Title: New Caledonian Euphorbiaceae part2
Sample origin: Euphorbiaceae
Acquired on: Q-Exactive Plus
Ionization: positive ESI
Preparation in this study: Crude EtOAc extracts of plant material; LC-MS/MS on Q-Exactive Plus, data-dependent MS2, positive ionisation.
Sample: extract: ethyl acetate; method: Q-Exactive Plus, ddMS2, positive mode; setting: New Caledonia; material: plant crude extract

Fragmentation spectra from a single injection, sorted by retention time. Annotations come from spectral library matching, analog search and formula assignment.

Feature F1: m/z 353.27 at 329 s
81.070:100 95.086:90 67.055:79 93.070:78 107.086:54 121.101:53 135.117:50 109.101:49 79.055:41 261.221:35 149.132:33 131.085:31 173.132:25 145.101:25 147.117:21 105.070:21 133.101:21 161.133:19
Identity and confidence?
C21H36O4, seen as [M+H]+: MG 18:3. The chain is known only by its carbons and double bonds.
Assigned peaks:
67.055 C5H7+
79.055 C6H7+
81.070 C6H9+
93.070 C7H9+
95.086 C7H11+
105.070 C8H9+
107.086 C8H11+
109.101 C8H13+
131.085 C10H11+
145.101 C11H13+
147.117 C11H15+
149.132 C11H17+
161.133 C12H17+
173.132 C13H17+
261.221 C18H29O+

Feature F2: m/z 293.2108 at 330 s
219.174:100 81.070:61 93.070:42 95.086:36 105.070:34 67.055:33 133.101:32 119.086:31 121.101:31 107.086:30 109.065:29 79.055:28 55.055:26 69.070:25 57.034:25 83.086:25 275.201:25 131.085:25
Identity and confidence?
Level 4: C18H29O3+.
Assigned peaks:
55.055 C4H7+
57.034 C3H5O+
67.055 C5H7+
69.070 C5H9+
79.055 C6H7+
81.070 C6H9+
83.086 C6H11+
93.070 C7H9+
95.086 C7H11+
105.070 C8H9+
107.086 C8H11+
109.065 C7H9O+
119.086 C9H11+
131.085 C10H11+
219.174 C15H23O+
275.201 C18H27O2+

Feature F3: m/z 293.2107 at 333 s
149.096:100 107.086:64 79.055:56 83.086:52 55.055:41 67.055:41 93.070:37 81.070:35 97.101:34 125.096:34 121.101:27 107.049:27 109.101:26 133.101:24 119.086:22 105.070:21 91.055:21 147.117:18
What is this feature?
Lipid FA 18:3;O2 (C18H30O4, [M+H-H2O]+), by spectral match. Only the carbons, unsaturation and extra oxygens of the chain are known.
Assigned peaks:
55.055 C4H7+
67.055 C5H7+
79.055 C6H7+
81.070 C6H9+
83.086 C6H11+
91.055 C7H7+
93.070 C7H9+
97.101 C7H13+
105.070 C8H9+
107.049 C7H7O+
107.086 C8H11+
109.101 C8H13+
119.086 C9H11+
125.096 C8H13O+
147.117 C11H15+
149.096 C10H13O+

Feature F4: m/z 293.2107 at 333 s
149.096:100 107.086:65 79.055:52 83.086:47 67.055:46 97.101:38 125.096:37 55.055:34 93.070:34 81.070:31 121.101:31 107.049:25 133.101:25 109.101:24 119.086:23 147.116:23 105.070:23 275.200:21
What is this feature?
C18H30O4, seen as [M+H-H2O]+: FA 18:3;O2. Only the carbons, unsaturation and extra oxygens of the chain are known. Class: fatty acid.
Assigned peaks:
55.055 C4H7+
67.055 C5H7+
79.055 C6H7+
81.070 C6H9+
83.086 C6H11+
93.070 C7H9+
97.101 C7H13+
105.070 C8H9+
107.049 C7H7O+
107.086 C8H11+
109.101 C8H13+
119.086 C9H11+
125.096 C8H13O+
147.116 C11H15+
149.096 C10H13O+
275.200 C18H27O2+

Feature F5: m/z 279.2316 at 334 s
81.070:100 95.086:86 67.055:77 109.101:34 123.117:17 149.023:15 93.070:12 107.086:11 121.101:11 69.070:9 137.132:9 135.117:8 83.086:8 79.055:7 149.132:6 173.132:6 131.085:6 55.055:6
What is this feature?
[M+H-H2O]+ of FA 18:2;O, C18H32O3; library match, given at the level the spectrum supports.
Assigned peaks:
55.055 C4H7+
67.055 C5H7+
69.070 C5H9+
79.055 C6H7+
81.070 C6H9+
83.086 C6H11+
93.070 C7H9+
95.086 C7H11+
107.086 C8H11+
109.101 C8H13+
123.117 C9H15+
131.085 C10H11+
137.132 C10H17+
149.132 C11H17+

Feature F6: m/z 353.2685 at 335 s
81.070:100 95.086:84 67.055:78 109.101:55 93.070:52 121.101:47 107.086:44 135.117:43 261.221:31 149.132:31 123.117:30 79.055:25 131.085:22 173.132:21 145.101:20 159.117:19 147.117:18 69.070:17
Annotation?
MG 18:3, C21H36O4, [M+H]+ (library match). The chain is known only by its carbons and double bonds.
Assigned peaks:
67.055 C5H7+
69.070 C5H9+
79.055 C6H7+
81.070 C6H9+
93.070 C7H9+
95.086 C7H11+
107.086 C8H11+
109.101 C8H13+
123.117 C9H15+
131.085 C10H11+
145.101 C11H13+
147.117 C11H15+
149.132 C11H17+
159.117 C12H15+
173.132 C13H17+
261.221 C18H29O+

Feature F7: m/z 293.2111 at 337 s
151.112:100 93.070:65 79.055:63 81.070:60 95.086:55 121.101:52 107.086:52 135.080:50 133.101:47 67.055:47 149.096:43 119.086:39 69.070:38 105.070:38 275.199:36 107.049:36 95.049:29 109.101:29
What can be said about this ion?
Lipid FA 18:3;O2 (C18H30O4, [M+H-H2O]+), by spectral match. Compound class: fatty acid.
Assigned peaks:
67.055 C5H7+
69.070 C5H9+
79.055 C6H7+
81.070 C6H9+
93.070 C7H9+
95.049 C6H7O+
95.086 C7H11+
105.070 C8H9+
107.049 C7H7O+
107.086 C8H11+
109.101 C8H13+
119.086 C9H11+
135.080 C9H11O+
149.096 C10H13O+
151.112 C10H15O+

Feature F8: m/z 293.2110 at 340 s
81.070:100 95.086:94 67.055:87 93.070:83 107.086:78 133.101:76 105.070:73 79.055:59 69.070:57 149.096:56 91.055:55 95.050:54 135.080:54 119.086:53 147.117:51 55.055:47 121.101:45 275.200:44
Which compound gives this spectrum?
[M+H-H2O]+ of FA 18:3;O2, C18H30O4; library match, given at the level the spectrum supports. Only the carbons, unsaturation and extra oxygens of the chain are known.
Assigned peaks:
55.055 C4H7+
67.055 C5H7+
69.070 C5H9+
79.055 C6H7+
81.070 C6H9+
91.055 C7H7+
93.070 C7H9+
95.050 C6H7O+
95.086 C7H11+
105.070 C8H9+
107.086 C8H11+
119.086 C9H11+
135.080 C9H11O+
147.117 C11H15+
149.096 C10H13O+
275.200 C18H27O2+

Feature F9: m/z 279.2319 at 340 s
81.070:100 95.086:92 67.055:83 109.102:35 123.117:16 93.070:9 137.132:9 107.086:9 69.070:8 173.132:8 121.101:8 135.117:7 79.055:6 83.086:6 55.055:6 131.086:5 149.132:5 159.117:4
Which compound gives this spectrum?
[M+H]+ of FA 18:3, C18H30O2; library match, given at the level the spectrum supports. Belongs to fatty acid.
Assigned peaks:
55.055 C4H7+
67.055 C5H7+
69.070 C5H9+
79.055 C6H7+
81.070 C6H9+
83.086 C6H11+
93.070 C7H9+
95.086 C7H11+
107.086 C8H11+
109.102 C8H13+
123.117 C9H15+
131.086 C10H11+
137.132 C10H17+
149.132 C11H17+

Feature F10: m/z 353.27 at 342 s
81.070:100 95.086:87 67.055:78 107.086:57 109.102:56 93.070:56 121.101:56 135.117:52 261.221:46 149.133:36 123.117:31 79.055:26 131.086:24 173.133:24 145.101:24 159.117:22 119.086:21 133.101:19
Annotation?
MG 18:3, C21H36O4, [M+H]+ (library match).
Assigned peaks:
67.055 C5H7+
79.055 C6H7+
81.070 C6H9+
93.070 C7H9+
95.086 C7H11+
107.086 C8H11+
109.102 C8H13+
119.086 C9H11+
123.117 C9H15+
131.086 C10H11+
145.101 C11H13+
149.133 C11H17+
159.117 C12H15+
173.133 C13H17+
261.221 C18H29O+

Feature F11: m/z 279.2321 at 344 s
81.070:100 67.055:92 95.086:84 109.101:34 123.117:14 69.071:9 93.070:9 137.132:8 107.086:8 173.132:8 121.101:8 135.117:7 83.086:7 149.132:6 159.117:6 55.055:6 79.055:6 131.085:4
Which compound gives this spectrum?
FA 18:3, C18H30O2, [M+H]+ (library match). Compound class: fatty acid.
Assigned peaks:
55.055 C4H7+
67.055 C5H7+
69.071 C5H9+
79.055 C6H7+
81.070 C6H9+
83.086 C6H11+
93.070 C7H9+
95.086 C7H11+
107.086 C8H11+
109.101 C8H13+
123.117 C9H15+
131.085 C10H11+
137.132 C10H17+
149.132 C11H17+

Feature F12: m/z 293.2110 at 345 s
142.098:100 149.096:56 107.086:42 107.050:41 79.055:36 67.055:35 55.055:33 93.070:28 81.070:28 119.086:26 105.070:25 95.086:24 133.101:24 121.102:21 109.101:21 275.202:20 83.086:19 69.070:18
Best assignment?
Formula only (level 4): ion C18H29O3+; adduct uncertain.
Assigned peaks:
55.055 C4H7+
67.055 C5H7+
69.070 C5H9+
79.055 C6H7+
81.070 C6H9+
83.086 C6H11+
93.070 C7H9+
95.086 C7H11+
105.070 C8H9+
107.050 C7H7O+
107.086 C8H11+
109.101 C8H13+
119.086 C9H11+
149.096 C10H13O+
275.202 C18H27O2+
